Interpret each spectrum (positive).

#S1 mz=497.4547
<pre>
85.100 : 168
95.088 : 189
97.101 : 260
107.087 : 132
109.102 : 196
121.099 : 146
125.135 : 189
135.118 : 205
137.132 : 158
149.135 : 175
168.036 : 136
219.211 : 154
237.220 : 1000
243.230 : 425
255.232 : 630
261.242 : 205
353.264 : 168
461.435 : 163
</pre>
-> The ion is C31H61O4+. Class: Fatty Acyls. Estimated probability 0.98. tR 7.5 min.
Peak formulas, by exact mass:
  461.435 C31H57O2+ (2 H2O lost)
  261.242 C15H33O3+
  255.232 C16H31O2+
  243.230 C15H31O2+
  237.220 C16H29O+
  219.211 C16H27+
  137.132 C10H17+
  135.118 C10H15+
  109.102 C8H13+
  97.101 C7H13+
  85.100 C6H13+

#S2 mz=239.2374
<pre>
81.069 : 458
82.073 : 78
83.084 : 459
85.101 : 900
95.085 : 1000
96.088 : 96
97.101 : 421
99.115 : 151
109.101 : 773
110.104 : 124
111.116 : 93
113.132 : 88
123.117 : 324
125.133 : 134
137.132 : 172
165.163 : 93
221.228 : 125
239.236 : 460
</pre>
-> The ion is C16H31O+. Class: Fatty Acyls. May be an in-source fragment. Estimated probability 1.00. tR 7.9 min.
Peak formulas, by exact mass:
  239.236 C16H31O+ (precursor)
  221.228 C16H29+ (H2O lost)
  165.163 C12H21+ (C4H10O lost)
  137.132 C10H17+ (C6H14O lost)
  125.133 C9H17+ (C7H14O lost)
  123.117 C9H15+ (C7H16O lost)
  113.132 C8H17+ (C8H14O lost)
  111.116 C8H15+ (C8H16O lost)
  109.101 C8H13+ (C8H18O lost)
  97.101 C7H13+ (C9H18O lost)
  95.085 C7H11+ (C9H20O lost)
  85.101 C6H13+ (C10H18O lost)
  83.084 C6H11+ (C10H20O lost)
  81.069 C6H9+ (C10H22O lost)

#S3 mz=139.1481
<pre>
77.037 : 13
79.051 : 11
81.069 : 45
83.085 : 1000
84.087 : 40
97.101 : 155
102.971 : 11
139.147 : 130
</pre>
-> The ion is C10H19+. Estimated probability 0.99. tR 5.1 min.
Peak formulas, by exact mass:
  139.147 C10H19+ (precursor)
  97.101 C7H13+ (C3H6 lost)
  83.085 C6H11+ (C4H8 lost)
  81.069 C6H9+ (C4H10 lost)

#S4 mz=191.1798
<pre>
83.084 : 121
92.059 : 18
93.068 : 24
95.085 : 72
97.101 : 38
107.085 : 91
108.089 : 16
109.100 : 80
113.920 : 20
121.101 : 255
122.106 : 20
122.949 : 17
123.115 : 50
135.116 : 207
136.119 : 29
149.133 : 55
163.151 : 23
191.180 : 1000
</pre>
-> The ion is C14H23+. Estimated probability 1.00. tR 6.2 min.
Peak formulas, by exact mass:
  191.180 C14H23+ (precursor)
  149.133 C11H17+ (C3H6 lost)
  135.116 C10H15+ (C4H8 lost)
  123.115 C9H15+ (C5H8 lost)
  121.101 C9H13+ (C5H10 lost)
  109.100 C8H13+ (C6H10 lost)
  107.085 C8H11+ (C6H12 lost)
  97.101 C7H13+ (C7H10 lost)
  95.085 C7H11+ (C7H12 lost)
  93.068 C7H9+ (C7H14 lost)
  83.084 C6H11+ (C8H12 lost)

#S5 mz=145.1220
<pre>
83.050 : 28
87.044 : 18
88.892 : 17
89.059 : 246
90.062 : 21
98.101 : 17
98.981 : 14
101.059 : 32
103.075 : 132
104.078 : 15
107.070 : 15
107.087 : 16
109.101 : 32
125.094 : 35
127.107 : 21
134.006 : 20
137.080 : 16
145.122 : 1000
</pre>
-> Likely formula C8H16O2 ([M+H]+, ion C8H17O2+). Estimated probability 0.95. tR 4.8 min.
Ranked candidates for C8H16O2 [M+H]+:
  octanoate, CCCCCCCC(=O)O, p=31%
  Methyl heptanoate, CCCCCCC(=O)OC, p=15%
  Hexyl acetate, CCCCCCOC(C)=O, p=14%
  other, p=40%
Peak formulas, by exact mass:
  145.122 C8H17O2+ (precursor)
  109.101 C8H13+ (2 H2O lost)
  103.075 C5H11O2+ (C3H6 lost)
  101.059 C5H9O2+ (C3H8 lost)
  87.044 C4H7O2+ (C4H10 lost)
  83.050 C5H7O+ (C3H10O lost)

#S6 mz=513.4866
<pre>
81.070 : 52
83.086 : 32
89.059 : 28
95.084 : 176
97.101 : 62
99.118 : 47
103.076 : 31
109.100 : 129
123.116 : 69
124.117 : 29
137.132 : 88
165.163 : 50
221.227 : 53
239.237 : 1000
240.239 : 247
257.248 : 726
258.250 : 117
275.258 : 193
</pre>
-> The ion is C32H65O4+. Class: Fatty Acyls. Estimated probability 1.00. tR 7.9 min.
Peak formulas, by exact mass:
  275.258 C16H35O3+
  257.248 C16H33O2+
  239.237 C16H31O+
  221.227 C16H29+
  165.163 C12H21+
  137.132 C10H17+
  123.116 C9H15+
  109.100 C8H13+
  99.118 C7H15+
  97.101 C7H13+
  81.070 C6H9+

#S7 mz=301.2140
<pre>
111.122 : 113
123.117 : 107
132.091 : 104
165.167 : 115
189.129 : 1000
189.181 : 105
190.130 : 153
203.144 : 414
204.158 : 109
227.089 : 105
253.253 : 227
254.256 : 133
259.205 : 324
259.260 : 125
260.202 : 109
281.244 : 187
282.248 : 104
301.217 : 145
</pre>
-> The ion is C18H30NaO2+. Another ion of the same compound would help confirm this. Estimated probability 0.97. tR 7.4 min.
Peak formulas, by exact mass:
  301.217 C18H30NaO2+ (precursor)
  203.144 C14H19O+ (C4H11NaO lost)
  189.129 C13H17O+ (C5H13NaO lost)
  123.117 C9H15+ (C9H15NaO2 lost)

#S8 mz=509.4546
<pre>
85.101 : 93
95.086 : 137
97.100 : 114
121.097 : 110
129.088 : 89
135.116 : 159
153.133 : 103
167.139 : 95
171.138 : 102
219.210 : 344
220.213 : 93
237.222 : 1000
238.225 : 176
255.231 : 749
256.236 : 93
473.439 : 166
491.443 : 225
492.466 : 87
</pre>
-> The ion is C32H61O4+. Estimated probability 1.00. tR 7.4 min.
Peak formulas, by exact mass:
  491.443 C32H59O3+ (H2O lost)
  473.439 C32H57O2+ (2 H2O lost)
  255.231 C16H31O2+
  237.222 C16H29O+
  219.210 C16H27+
  171.138 C10H19O2+
  135.116 C10H15+
  97.100 C7H13+
  95.086 C7H11+
  85.101 C6H13+

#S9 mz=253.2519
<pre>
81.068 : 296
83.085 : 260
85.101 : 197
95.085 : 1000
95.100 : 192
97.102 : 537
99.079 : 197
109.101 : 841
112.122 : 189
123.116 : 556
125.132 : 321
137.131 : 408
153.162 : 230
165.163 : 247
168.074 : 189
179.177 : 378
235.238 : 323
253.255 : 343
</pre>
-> The ion is C17H33O+. Estimated probability 1.00. tR 8.1 min.
Ranked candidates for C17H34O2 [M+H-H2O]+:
  5-hydroxyheptadecan-2-one, CCCCCCCCCCCCC(O)CCC(C)=O, p=17%
  2-hydroxyheptadecan-4-one, CCCCCCCCCCCCCC(=O)CC(C)O, p=5%
  other, p=78%
Peak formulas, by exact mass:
  253.255 C17H33O+ (precursor)
  165.163 C12H21+ (C5H12O lost)
  125.132 C9H17+ (C8H16O lost)
  123.116 C9H15+ (C8H18O lost)
  109.101 C8H13+ (C9H20O lost)
  99.079 C6H11O+ (C11H22 lost)
  97.102 C7H13+ (C10H20O lost)
  95.085 C7H11+ (C10H22O lost)
  85.101 C6H13+ (C11H20O lost)
  83.085 C6H11+ (C11H22O lost)

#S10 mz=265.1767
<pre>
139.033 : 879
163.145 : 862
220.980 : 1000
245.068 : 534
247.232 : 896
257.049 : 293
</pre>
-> Unknown. tR 6.2 min.

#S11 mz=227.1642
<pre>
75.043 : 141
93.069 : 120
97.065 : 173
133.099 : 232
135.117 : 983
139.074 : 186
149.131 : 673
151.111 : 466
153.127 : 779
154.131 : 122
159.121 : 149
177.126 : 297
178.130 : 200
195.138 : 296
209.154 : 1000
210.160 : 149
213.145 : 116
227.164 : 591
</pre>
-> The ion is C13H23O3+. Estimated probability 1.00. tR 5.4 min.
Peak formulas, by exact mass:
  227.164 C13H23O3+ (precursor)
  209.154 C13H21O2+ (H2O lost)
  195.138 C12H19O2+ (CH4O lost)
  177.126 C12H17O+ (CH6O2 lost)
  153.127 C10H17O+ (C3H6O2 lost)
  151.111 C10H15O+ (C3H8O2 lost)
  149.131 C11H17+ (C2H6O3 lost)
  135.117 C10H15+ (C3H8O3 lost)
  97.065 C6H9O+ (C7H14O2 lost)
  93.069 C7H9+ (C6H14O3 lost)
  75.043 C3H7O2+ (C10H16O lost)

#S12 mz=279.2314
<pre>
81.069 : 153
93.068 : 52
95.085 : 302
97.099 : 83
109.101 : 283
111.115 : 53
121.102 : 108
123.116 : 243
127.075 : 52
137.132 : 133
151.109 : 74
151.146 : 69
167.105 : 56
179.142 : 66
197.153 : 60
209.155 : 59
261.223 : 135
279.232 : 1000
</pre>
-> The ion is C18H31O2+. Estimated probability 0.99. tR 7.2 min.
Peak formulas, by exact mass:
  279.232 C18H31O2+ (precursor)
  261.223 C18H29O+ (H2O lost)
  209.155 C13H21O2+ (C5H10 lost)
  197.153 C12H21O2+ (C6H10 lost)
  179.142 C12H19O+ (C6H12O lost)
  167.105 C10H15O2+ (C8H16 lost)
  137.132 C10H17+ (C8H14O2 lost)
  127.075 C7H11O2+ (C11H20 lost)
  123.116 C9H15+ (C9H16O2 lost)
  121.102 C9H13+ (C9H18O2 lost)
  109.101 C8H13+ (C10H18O2 lost)
  95.085 C7H11+ (C11H20O2 lost)
  81.069 C6H9+ (C12H22O2 lost)

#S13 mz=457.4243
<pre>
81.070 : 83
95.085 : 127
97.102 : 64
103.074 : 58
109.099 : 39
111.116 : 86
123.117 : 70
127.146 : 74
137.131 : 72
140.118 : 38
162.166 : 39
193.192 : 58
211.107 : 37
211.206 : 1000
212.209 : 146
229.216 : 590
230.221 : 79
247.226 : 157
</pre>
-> The ion is C28H57O4+. Estimated probability 0.99. tR 7.3 min.
Peak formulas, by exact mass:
  247.226 C14H31O3+
  229.216 C14H29O2+
  211.206 C14H27O+
  137.131 C10H17+
  123.117 C9H15+
  111.116 C8H15+
  97.102 C7H13+
  95.085 C7H11+
  81.070 C6H9+

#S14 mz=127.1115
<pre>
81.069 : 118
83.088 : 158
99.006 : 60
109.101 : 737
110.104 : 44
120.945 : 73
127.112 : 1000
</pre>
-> The ion is C8H15O+. Estimated probability 1.00. tR 4.8 min.
Peak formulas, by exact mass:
  127.112 C8H15O+ (precursor)
  109.101 C8H13+ (H2O lost)
  81.069 C6H9+ (C2H6O lost)

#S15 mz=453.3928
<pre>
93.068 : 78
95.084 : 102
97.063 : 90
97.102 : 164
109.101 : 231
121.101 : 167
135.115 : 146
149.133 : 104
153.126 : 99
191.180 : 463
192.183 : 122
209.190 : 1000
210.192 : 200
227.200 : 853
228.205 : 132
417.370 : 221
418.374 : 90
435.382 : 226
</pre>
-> Tentative composition C28H53O4+. Estimated probability 0.86. tR 6.7 min.
Peak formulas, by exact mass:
  435.382 C28H51O3+ (H2O lost)
  417.370 C28H49O2+ (2 H2O lost)
  227.200 C14H27O2+
  209.190 C14H25O+
  191.180 C14H23+
  149.133 C11H17+
  121.101 C9H13+
  109.101 C8H13+
  97.102 C7H13+
  97.063 C6H9O+
  95.084 C7H11+
  93.068 C7H9+

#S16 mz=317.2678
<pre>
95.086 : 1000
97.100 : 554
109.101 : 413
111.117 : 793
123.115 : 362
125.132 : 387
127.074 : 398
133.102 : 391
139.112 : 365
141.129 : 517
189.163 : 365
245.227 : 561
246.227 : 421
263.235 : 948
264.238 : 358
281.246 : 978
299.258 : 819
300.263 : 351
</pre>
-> Tentative composition C18H37O4+. Class: Fatty Acyls. Estimated probability 0.85. tR 5.7 min.
Peak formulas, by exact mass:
  299.258 C18H35O3+ (H2O lost)
  281.246 C18H33O2+ (2 H2O lost)
  263.235 C18H31O+ (3 H2O lost)
  245.227 C18H29+ (H8O4 lost)
  139.112 C9H15O+ (C9H22O3 lost)
  133.102 C10H13+ (C8H24O4 lost)
  127.074 C7H11O2+ (C11H26O2 lost)
  125.132 C9H17+ (C9H20O4 lost)
  111.117 C8H15+
  109.101 C8H13+
  97.100 C7H13+
  95.086 C7H11+

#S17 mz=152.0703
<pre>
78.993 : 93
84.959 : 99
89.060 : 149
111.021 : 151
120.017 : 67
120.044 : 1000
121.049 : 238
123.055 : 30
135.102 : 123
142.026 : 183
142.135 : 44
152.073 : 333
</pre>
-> Likely formula C8H9NO2 ([M+H]+, ion C8H10NO2+). Estimated probability 0.92. tR 3.9 min.
Ranked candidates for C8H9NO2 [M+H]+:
  3-methoxy-4-methyliminocyclohexa-2,5-dien-1-one, CN=C1C=CC(=O)C=C1OC, p=22%
  Methyl anthranilate, COC(=O)c1ccccc1N, p=19%
  (4-methoxycarbonylcyclohexa-2,4-dien-1-ylidene)azanide, COC(=O)C1=CCC(=N)C=C1, p=5%
  other, p=54%
Peak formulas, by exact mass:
  120.044 C7H6NO+ (CH4O lost)

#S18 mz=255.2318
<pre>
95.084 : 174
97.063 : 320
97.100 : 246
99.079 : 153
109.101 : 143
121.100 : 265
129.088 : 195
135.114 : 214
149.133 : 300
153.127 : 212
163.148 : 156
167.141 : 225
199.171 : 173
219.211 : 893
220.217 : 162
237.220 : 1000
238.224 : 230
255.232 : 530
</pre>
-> The ion is C16H31O2+. Estimated probability 1.00. tR 7.4 min.
Peak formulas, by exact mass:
  255.232 C16H31O2+ (precursor)
  237.220 C16H29O+ (H2O lost)
  219.211 C16H27+ (2 H2O lost)
  199.171 C12H23O2+ (C4H8 lost)
  153.127 C10H17O+ (C6H14O lost)
  121.100 C9H13+ (C7H18O2 lost)
  109.101 C8H13+ (C8H18O2 lost)
  97.063 C6H9O+ (C10H22O lost)
  95.084 C7H11+ (C9H20O2 lost)

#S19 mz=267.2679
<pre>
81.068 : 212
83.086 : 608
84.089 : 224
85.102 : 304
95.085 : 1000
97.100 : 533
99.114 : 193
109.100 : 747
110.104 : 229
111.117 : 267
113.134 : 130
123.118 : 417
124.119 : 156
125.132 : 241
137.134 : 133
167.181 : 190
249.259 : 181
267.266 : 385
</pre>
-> The ion is C18H35O+. Estimated probability 1.00. tR 8.5 min.
Peak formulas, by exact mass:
  267.266 C18H35O+ (precursor)
  249.259 C18H33+ (H2O lost)
  125.132 C9H17+ (C9H18O lost)
  123.118 C9H15+ (C9H20O lost)
  111.117 C8H15+ (C10H20O lost)
  109.100 C8H13+ (C10H22O lost)
  97.100 C7H13+ (C11H22O lost)
  95.085 C7H11+ (C11H24O lost)
  85.102 C6H13+ (C12H22O lost)
  83.086 C6H11+ (C12H24O lost)
  81.068 C6H9+ (C12H26O lost)

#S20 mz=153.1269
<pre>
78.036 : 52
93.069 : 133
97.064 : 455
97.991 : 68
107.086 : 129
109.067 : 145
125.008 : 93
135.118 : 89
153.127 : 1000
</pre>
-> The ion is C10H17O+. May be an in-source fragment. Estimated probability 1.00. tR 5.4 min.
Peak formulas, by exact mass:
  153.127 C10H17O+ (precursor)
  135.118 C10H15+ (H2O lost)
  107.086 C8H11+ (C2H6O lost)
  97.064 C6H9O+ (C4H8 lost)
  93.069 C7H9+ (C3H8O lost)

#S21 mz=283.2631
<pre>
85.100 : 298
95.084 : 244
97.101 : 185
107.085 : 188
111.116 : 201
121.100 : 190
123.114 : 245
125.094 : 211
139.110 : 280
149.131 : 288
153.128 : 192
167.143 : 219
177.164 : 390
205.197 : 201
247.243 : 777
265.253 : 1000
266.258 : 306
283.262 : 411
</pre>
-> The ion is C18H35O2+. Estimated probability 1.00. tR 8.0 min.
Peak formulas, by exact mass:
  283.262 C18H35O2+ (precursor)
  265.253 C18H33O+ (H2O lost)
  247.243 C18H31+ (2 H2O lost)
  205.197 C15H25+ (C3H10O2 lost)
  167.143 C11H19O+ (C7H16O lost)
  153.128 C10H17O+ (C8H18O lost)
  149.131 C11H17+ (C7H18O2 lost)
  139.110 C9H15O+ (C9H20O lost)
  121.100 C9H13+ (C9H22O2 lost)
  111.116 C8H15+ (C10H20O2 lost)
  107.085 C8H11+ (C10H24O2 lost)
  97.101 C7H13+ (C11H22O2 lost)
  95.084 C7H11+ (C11H24O2 lost)
  85.100 C6H13+ (C12H22O2 lost)

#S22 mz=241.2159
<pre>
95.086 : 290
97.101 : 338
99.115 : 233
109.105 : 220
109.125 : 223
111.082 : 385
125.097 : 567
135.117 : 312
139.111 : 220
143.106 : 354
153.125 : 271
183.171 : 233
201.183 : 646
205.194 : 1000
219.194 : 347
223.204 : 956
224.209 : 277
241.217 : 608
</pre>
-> The ion is C15H29O2+. Estimated probability 0.97. tR 7.1 min.
Peak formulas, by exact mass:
  241.217 C15H29O2+ (precursor)
  223.204 C15H27O+ (H2O lost)
  205.194 C15H25+ (2 H2O lost)
  201.183 C12H25O2+ (C3H4 lost)
  143.106 C8H15O2+ (C7H14 lost)
  139.111 C9H15O+ (C6H14O lost)
  125.097 C8H13O+ (C7H16O lost)
  111.082 C7H11O+ (C8H18O lost)
  97.101 C7H13+ (C8H16O2 lost)
  95.086 C7H11+ (C8H18O2 lost)

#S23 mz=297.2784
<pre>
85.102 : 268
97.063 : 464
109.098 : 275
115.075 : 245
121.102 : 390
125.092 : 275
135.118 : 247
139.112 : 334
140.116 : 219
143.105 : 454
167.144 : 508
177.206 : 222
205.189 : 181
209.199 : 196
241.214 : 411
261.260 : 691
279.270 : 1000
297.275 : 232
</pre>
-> The ion is C19H37O2+. Estimated probability 0.98. tR 8.3 min.
Peak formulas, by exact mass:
  279.270 C19H35O+ (H2O lost)
  261.260 C19H33+ (2 H2O lost)
  241.214 C15H29O2+ (C4H8 lost)
  167.144 C11H19O+ (C8H18O lost)
  139.112 C9H15O+ (C10H22O lost)
  121.102 C9H13+ (C10H24O2 lost)
  115.075 C6H11O2+ (C13H26 lost)
  97.063 C6H9O+
  85.102 C6H13+

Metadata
Organism listed for the study: Homo sapiens
MS platform: maXis
Method: UPLC-Q-TOF maXis positive mode
Material: personal beauty product
Title: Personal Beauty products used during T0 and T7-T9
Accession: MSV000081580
